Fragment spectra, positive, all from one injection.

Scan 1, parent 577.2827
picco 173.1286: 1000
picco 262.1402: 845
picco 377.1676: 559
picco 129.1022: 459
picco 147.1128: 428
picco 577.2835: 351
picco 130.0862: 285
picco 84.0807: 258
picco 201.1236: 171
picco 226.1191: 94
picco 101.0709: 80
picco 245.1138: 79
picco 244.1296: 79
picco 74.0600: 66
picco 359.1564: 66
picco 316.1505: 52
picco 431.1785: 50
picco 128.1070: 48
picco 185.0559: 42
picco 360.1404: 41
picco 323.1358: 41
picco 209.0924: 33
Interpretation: C23H41N6O11+; most likely C23H40N6O11 as [M+H]+. No structure assigned. Class: Carboxylic acids and derivatives. Elutes at 121 s.
Peak assignments: 74.0600 C3H8NO+ | 84.0807 C5H10N+ | 101.0709 C4H9N2O+ | 128.1070 C7H14NO+ | 129.1022 C6H13N2O+ | 130.0862 C6H12NO2+ | 147.1128 C6H15N2O2+ | 173.1286 C8H17N2O2+ | 185.0559 C7H9N2O4+ | 201.1236 C9H17N2O3+ | 226.1191 C10H16N3O3+ | 244.1296 C10H18N3O4+ | 262.1402 C10H20N3O5+ | 316.1505 C13H22N3O6+ | 323.1358 C14H19N4O5+ | 360.1404 C14H22N3O8+ | 377.1676 C14H25N4O8+ | 577.2835 C23H41N6O11+ precursor
Chance of each structure for C23H40N6O11 [M+H]+: CC(C)C(NC(=O)C(N)C(C)O)C(=O)NC(CC(=O)O)C(=O)NC(CC(=O)O)C(=O)NC(CCCCN)C(=O)O (in silico) 0.13 | something else 0.87

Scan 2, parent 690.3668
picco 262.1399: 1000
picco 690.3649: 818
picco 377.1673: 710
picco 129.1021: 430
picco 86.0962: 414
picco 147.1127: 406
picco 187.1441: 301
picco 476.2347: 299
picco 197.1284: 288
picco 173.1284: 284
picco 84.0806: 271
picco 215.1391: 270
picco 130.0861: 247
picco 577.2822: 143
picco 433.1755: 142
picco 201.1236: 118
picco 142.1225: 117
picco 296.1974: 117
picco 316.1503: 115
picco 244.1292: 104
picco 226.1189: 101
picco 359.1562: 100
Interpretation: C29H52N7O12+; most likely C29H51N7O12 as [M+H]+. No structure assigned. Elutes at 121 s.
Peak assignments: 84.0806 C5H10N+ | 86.0962 C5H12N+ | 129.1021 C6H13N2O+ | 130.0861 C6H12NO2+ | 142.1225 C8H16NO+ | 147.1127 C6H15N2O2+ | 173.1284 C8H17N2O2+ | 187.1441 C9H19N2O2+ | 197.1284 C10H17N2O2+ | 201.1236 C9H17N2O3+ | 215.1391 C10H19N2O3+ | 226.1189 C10H16N3O3+ | 244.1292 C10H18N3O4+ | 296.1974 C15H26N3O3+ | 377.1673 C14H25N4O8+ | 476.2347 C19H34N5O9+ | 577.2822 C23H41N6O11+ | 690.3649 C29H52N7O12+ precursor

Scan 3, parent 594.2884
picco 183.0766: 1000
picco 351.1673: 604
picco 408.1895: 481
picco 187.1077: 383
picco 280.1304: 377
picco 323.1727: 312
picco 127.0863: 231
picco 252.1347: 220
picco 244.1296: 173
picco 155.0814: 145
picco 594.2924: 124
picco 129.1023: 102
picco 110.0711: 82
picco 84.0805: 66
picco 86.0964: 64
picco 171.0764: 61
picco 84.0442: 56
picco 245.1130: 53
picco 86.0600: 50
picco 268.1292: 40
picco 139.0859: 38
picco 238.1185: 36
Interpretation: C26H40N7O9+; most likely C26H39N7O9 as [M+H]+. No structure assigned. Class: Polypeptides. Elutes at 120 s.
Peak assignments: 84.0442 C4H6NO+ | 84.0805 C5H10N+ | 86.0600 C4H8NO+ | 86.0964 C5H12N+ | 110.0711 C5H8N3+ | 127.0863 C6H11N2O+ | 129.1023 C6H13N2O+ | 155.0814 C7H11N2O2+ | 171.0764 C7H11N2O3+ | 183.0766 C8H11N2O3+ | 187.1077 C8H15N2O3+ | 245.1130 C10H17N2O5+ | 252.1347 C12H18N3O3+ | 594.2924 C26H40N7O9+ precursor

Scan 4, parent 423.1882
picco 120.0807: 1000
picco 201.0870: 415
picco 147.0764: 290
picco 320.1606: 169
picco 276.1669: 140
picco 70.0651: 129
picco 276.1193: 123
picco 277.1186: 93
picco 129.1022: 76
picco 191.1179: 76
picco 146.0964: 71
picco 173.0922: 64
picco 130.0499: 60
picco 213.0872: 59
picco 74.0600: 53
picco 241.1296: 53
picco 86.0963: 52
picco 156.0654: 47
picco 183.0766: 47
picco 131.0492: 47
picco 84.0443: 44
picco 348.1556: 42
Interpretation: C19H27N4O7+; most likely C19H26N4O7 as [M+H]+. No structure assigned. Class: Polypeptides. Elutes at 120 s.
Peak assignments: 70.0651 C4H8N+ | 74.0600 C3H8NO+ | 84.0443 C4H6NO+ | 86.0963 C5H12N+ | 120.0807 C8H10N+ | 129.1022 C6H13N2O+ | 130.0499 C5H8NO3+ | 131.0492 C9H7O+ | 146.0964 C10H12N+ | 147.0764 C5H11N2O3+ | 156.0654 C7H10NO3+ | 173.0922 C7H13N2O3+ | 183.0766 C8H11N2O3+ | 191.1179 C11H15N2O+ | 201.0870 C8H13N2O4+ | 213.0872 C9H13N2O4+ | 241.1296 C10H17N4O3+ | 276.1193 C10H18N3O6+ | 277.1186 C14H17N2O4+ | 320.1606 C16H22N3O4+ | 348.1556 C17H22N3O5+

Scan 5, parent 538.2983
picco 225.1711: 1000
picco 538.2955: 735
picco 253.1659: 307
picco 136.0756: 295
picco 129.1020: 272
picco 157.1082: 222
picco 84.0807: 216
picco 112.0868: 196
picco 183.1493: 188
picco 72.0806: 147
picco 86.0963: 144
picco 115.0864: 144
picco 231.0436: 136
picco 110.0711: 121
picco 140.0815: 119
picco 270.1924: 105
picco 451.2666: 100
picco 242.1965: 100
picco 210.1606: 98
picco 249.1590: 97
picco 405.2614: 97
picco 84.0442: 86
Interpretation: Ion formula probably C24H40N7O7+. Elutes at 120 s.
Peak assignments: 72.0806 C4H10N+ | 84.0442 C4H6NO+ | 84.0807 C5H10N+ | 86.0963 C5H12N+ | 110.0711 C5H8N3+ | 112.0868 C5H10N3+ | 115.0864 C5H11N2O+ | 129.1020 C6H13N2O+ | 136.0756 C8H10NO+ | 140.0815 C6H10N3O+ | 157.1082 C6H13N4O+ | 183.1493 C10H19N2O+ | 210.1606 C11H20N3O+ | 225.1711 C11H21N4O+ | 242.1965 C11H24N5O+ | 249.1590 C14H21N2O2+ | 253.1659 C12H21N4O2+ | 270.1924 C12H24N5O2+ | 405.2614 C20H33N6O3+ | 451.2666 C21H35N6O5+ | 538.2955 C24H40N7O7+ precursor

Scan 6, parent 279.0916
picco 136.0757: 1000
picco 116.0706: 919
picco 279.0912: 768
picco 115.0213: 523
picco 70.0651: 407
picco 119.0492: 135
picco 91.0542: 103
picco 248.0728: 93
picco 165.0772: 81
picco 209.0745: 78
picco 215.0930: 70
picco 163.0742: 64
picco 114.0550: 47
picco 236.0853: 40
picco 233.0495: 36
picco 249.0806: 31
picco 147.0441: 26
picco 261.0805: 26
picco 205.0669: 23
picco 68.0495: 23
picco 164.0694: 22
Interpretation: C12H15N4O2S+ fits the precursor and fragments; [M+H]+ of C12H14N4O2S. Structure not assigned. Elutes at 119 s.
Peak assignments: 70.0651 C4H8N+ | 91.0542 C7H7+ | 114.0550 C5H8NO2+ | 115.0213 C5H7OS+ | 116.0706 C5H10NO2+ | 119.0492 C8H7O+ | 136.0757 C8H10NO+ | 165.0772 C7H9N4O+ | 209.0745 C10H13N2OS+ | 215.0930 C11H11N4O+ | 236.0853 C11H14N3OS+ | 279.0912 C12H15N4O2S+ precursor

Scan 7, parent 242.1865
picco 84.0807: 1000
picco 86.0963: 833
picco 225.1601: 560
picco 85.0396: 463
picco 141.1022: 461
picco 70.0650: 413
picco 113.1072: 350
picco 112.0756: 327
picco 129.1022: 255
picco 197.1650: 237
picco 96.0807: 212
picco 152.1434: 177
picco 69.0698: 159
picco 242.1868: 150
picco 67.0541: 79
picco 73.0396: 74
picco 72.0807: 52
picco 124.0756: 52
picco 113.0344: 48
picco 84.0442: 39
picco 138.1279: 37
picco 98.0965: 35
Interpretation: C12H24N3O2+; most likely C12H23N3O2 as [M+H]+. No structure assigned. Elutes at 120 s.
Peak assignments: 67.0541 C5H7+ | 69.0698 C5H9+ | 70.0650 C4H8N+ | 72.0807 C4H10N+ | 73.0396 C2H5N2O+ | 84.0807 C5H10N+ | 85.0396 C3H5N2O+ | 86.0963 C5H12N+ | 96.0807 C6H10N+ | 112.0756 C6H10NO+ | 113.0344 C4H5N2O2+ | 113.1072 C6H13N2+ | 124.0756 C7H10NO+ | 129.1022 C6H13N2O+ | 141.1022 C7H13N2O+ | 152.1434 C10H18N+ | 197.1650 C11H21N2O+ | 225.1601 C12H21N2O2+ | 242.1868 C12H24N3O2+ precursor
Chance of each structure for C12H23N3O2 [M+H]+: 3-(4-aminobutyl)-6-(2-methylpropyl)piperazine-2,5-dione, CC(C)CC1NC(=O)C(CCCCN)NC1=O 0.34 | 3-(4-aminobutyl)-6-[(2S)-butan-2-yl]piperazine-2,5-dione, CCC(C)C1NC(=O)C(CCCCN)NC1=O (in silico) 0.12 | something else 0.54

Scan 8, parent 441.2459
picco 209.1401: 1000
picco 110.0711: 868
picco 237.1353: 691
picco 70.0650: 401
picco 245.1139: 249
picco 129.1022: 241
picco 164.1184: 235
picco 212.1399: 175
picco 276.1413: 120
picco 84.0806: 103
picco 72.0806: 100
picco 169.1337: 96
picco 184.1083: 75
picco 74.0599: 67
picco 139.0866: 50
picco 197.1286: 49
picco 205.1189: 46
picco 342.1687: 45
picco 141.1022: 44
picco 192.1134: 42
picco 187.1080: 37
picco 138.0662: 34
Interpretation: C19H33N6O6+; most likely C19H32N6O6 as [M+H]+. No structure assigned. Class: Polypeptides. Elutes at 119 s.
Peak assignments: 70.0650 C4H8N+ | 72.0806 C4H10N+ | 74.0599 C3H8NO+ | 84.0806 C5H10N+ | 110.0711 C5H8N3+ | 129.1022 C6H13N2O+ | 139.0866 C7H11N2O+ | 141.1022 C7H13N2O+ | 164.1184 C9H14N3+ | 169.1337 C9H17N2O+ | 184.1083 C8H14N3O2+ | 192.1134 C10H14N3O+ | 197.1286 C10H17N2O2+ | 209.1401 C10H17N4O+ | 212.1399 C10H18N3O2+ | 237.1353 C11H17N4O2+ | 245.1139 C10H17N2O5+

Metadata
Organism: Burkholderia
Instrument: Orbitrap ID-X
Extract: XAD resin
Method: Orbitrap ID-X LC-MS/MS
Medium: M20
Project: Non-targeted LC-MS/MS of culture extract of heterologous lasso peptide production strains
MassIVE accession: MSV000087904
